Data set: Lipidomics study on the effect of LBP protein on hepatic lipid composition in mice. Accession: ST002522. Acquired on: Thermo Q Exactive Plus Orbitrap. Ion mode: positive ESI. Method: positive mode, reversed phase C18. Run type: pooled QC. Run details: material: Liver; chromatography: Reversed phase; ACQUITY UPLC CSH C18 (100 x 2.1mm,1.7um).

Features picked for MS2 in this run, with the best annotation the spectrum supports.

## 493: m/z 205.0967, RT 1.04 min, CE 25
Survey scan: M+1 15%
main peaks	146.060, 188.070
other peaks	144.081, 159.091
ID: C11H12N2O2, seen as [M+H]+. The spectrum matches Tryptophan, NC(Cc1c[nH]c2ccccc12)C(=O)O (MSI level 2). Could also be O=C(O)CNCc1c[nH]c2ccccc12.
Assigned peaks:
- 188.070 C11H10NO2+ loss of NH3
- 159.091 C10H11N2+ loss of CH2O2
- 146.060 C9H8NO+ loss of C2H5NO
- 144.081 C10H10N+ loss of CH3NO2

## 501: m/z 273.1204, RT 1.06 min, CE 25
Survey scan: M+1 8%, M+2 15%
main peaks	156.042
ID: The ion is C10H22KN2O4+. Another ion of the same compound would help confirm this. (p = 0.93).
Assigned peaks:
- 156.042 C5H11KNO2+ loss of C5H11NO2

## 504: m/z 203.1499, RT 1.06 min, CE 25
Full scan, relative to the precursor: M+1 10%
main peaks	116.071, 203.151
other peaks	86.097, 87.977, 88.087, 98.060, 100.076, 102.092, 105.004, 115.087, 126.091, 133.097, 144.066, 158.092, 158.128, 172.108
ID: C8H19N4O2+; most likely C8H18N4O2 as [M+H]+. No structure assigned. Class: Carboxylic acids and derivatives. (p = 0.97).
Assigned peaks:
- 203.151 C8H19N4O2+ (precursor)
- 172.108 C7H14N3O2+ loss of CH5N
- 158.128 C7H16N3O+ loss of CH3NO
- 158.092 C6H12N3O2+ loss of C2H7N
- 133.097 C5H13N2O2+ loss of C3H6N2
- 126.091 C7H12NO+ loss of CH7N3O
- 116.071 C5H10NO2+ loss of C3H9N3
- 115.087 C5H11N2O+ loss of C3H8N2O
- 102.092 C5H12NO+ loss of C3H7N3O
- 100.076 C5H10NO+ loss of C3H9N3O
- 98.060 C5H8NO+ loss of C3H11N3O
- 88.087 C3H10N3+ loss of C5H9NO2
- 86.097 C5H12N+ loss of C3H7N3O2
Chance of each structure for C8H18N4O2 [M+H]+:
- Symmetric dimethylarginine, CN=C(NC)NCCCC(N)C(=O)O: 0.26
- none of these: 0.74

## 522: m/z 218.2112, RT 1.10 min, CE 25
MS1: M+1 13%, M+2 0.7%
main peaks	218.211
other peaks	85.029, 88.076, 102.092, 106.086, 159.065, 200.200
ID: The ion is C12H28NO2+. (p = 1.00).
Assigned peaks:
- 218.211 C12H28NO2+ (precursor)
- 200.200 C12H26NO+ loss of H2O

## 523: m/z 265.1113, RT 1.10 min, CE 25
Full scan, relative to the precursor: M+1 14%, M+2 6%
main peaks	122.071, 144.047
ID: The ion is C12H17N4OS+. (p = 1.00).
Assigned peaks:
- 144.047 C6H10NOS+ loss of C6H7N3
- 122.071 C6H8N3+ loss of C6H9NOS

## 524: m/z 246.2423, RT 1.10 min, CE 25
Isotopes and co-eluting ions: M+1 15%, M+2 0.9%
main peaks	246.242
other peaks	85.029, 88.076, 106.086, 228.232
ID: The ion is C14H32NO2+. (p = 1.00).
Assigned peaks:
- 246.242 C14H32NO2+ (precursor)
- 228.232 C14H30NO+ loss of H2O

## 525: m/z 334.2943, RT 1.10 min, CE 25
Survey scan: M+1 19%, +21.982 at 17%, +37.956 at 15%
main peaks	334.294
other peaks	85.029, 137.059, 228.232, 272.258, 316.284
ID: The ion is C18H40NO4+. (p = 0.98).
Assigned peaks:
- 334.294 C18H40NO4+ (precursor)
- 316.284 C18H38NO3+ loss of H2O
- 272.258 C16H34NO2+ loss of C2H6O2
- 228.232 C14H30NO+ loss of C4H10O3
- 85.029 C4H5O2+

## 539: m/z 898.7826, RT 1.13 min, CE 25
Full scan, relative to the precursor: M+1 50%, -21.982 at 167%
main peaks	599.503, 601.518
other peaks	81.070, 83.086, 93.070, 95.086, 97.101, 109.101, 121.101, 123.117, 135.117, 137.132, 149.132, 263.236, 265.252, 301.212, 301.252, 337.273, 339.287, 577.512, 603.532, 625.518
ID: C57H104NO6+; most likely C57H100O6 as [M+NH4]+. No structure assigned. (p = 0.97).
Assigned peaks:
- 625.518 C41H69O4+
- 601.518 C39H69O4+
- 599.503 C39H67O4+
- 337.273 C21H37O3+
- 301.252 C21H33O+
- 265.252 C18H33O+
- 149.132 C11H17+
- 137.132 C10H17+
- 135.117 C10H15+
- 123.117 C9H15+
- 121.101 C9H13+
- 109.101 C8H13+
- 97.101 C7H13+
- 95.086 C7H11+
- 93.070 C7H9+
- 83.086 C6H11+
- 81.070 C6H9+

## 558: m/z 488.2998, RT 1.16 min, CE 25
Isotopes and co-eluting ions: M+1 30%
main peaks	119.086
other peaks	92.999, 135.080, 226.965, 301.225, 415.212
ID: The ion is C28H42NO6+. (p = 0.96).
Assigned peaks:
- 415.212 C24H31O6+ loss of C4H11N
- 135.080 C9H11O+
- 119.086 C9H11+

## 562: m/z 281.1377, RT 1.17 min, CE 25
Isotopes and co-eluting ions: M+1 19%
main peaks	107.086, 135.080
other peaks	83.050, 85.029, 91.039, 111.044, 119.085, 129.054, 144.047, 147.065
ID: The ion is C15H21O5+. (p = 0.99).
Assigned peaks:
- 147.065 C6H11O4+ loss of C9H10O
- 135.080 C9H11O+ loss of C6H10O4
- 129.054 C6H9O3+ loss of C9H12O2
- 119.085 C9H11+ loss of C6H10O5
- 111.044 C6H7O2+ loss of C9H14O3
- 107.086 C8H11+ loss of C7H10O5
- 91.039 C3H7O3+ loss of C12H14O2
- 85.029 C4H5O2+ loss of C11H16O3
- 83.050 C5H7O+ loss of C10H14O4
Chance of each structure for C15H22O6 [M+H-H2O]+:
- Cc1ccc(C2OC(CO)C(O)C(C(O)CO)O2)cc1C: 0.09
- Cc1ccc(C2OCC(O)C(C(O)C(O)CO)O2)c(C)c1: 0.05
- none of these: 0.86

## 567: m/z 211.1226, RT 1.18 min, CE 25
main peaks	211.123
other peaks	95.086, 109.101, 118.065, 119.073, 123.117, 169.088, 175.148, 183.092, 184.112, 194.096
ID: The ion is C14H15N2+. (p = 0.99).
Assigned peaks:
- 211.123 C14H15N2+ (precursor)
- 194.096 C14H12N+ loss of NH3
- 184.112 C13H14N+ loss of HCN
- 183.092 C12H11N2+ loss of C2H4
- 169.088 C12H11N+•
- 119.073 C8H9N+•
- 118.065 C8H8N+ loss of C6H7N
- 95.086 C7H11+ loss of C7H4N2

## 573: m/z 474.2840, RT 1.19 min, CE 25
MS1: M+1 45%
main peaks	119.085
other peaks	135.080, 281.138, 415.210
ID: The ion is C27H40NO6+. (p = 0.91).
Assigned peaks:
- 281.138 C15H21O5+ loss of C12H19NO
- 135.080 C9H11O+
- 119.085 C9H11+

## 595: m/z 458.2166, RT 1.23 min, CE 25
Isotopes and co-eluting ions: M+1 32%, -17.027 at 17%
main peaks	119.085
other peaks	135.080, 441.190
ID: Tentative composition C25H32NO7+. (p = 0.74).
Assigned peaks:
- 441.190 C25H29O7+ loss of NH3
- 135.080 C9H11O+
- 119.085 C9H11+

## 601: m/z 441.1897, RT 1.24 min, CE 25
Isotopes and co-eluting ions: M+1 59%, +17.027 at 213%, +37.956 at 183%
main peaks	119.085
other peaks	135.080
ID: Tentative composition C25H29O7+. Another ion of the same compound would help confirm this. (p = 0.73).
Assigned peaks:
- 135.080 C9H11O+
- 119.085 C9H11+

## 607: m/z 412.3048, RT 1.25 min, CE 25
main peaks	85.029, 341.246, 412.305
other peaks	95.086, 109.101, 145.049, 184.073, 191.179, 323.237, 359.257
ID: [M+H]+ of CAR 16:2;O, C23H41NO5 (rule-based lipid annotation). Only the carbons, unsaturation and extra oxygens of the chain are known.
Assigned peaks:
- 412.305 C23H42NO5+ (precursor)
- 359.257 C23H35O3+ loss of 2 H2O + NH3
- 323.237 C23H31O+ loss of H11NO4
- 191.179 C14H23+
- 145.049 C6H9O4+
- 109.101 C8H13+
- 95.086 C7H11+
- 85.029 C4H5O2+

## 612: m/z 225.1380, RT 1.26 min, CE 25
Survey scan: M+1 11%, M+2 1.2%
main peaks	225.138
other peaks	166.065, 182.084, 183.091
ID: C15H17N2+; most likely C15H16N2 as [M+H]+. No structure assigned. (p = 0.99).
Assigned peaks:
- 225.138 C15H17N2+ (precursor)
- 183.091 C12H11N2+ loss of C3H6
- 166.065 C12H8N+ loss of C3H9N

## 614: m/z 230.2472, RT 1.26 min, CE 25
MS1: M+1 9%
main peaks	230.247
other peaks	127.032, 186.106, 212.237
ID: The ion is C14H32NO+. (p = 0.96).
Assigned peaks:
- 230.247 C14H32NO+ (precursor)
- 212.237 C14H30N+ loss of H2O
Chance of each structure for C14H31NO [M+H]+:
- 12-(dimethylamino)dodecan-6-ol, CCCCCC(O)CCCCCCN(C)C: 0.12
- 14-aminotetradecan-1-ol, NCCCCCCCCCCCCCCO: 0.09
- none of these: 0.79

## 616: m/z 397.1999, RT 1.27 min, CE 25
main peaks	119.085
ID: The ion is C24H29O5+. (p = 0.96).
Assigned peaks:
- 119.085 C9H11+
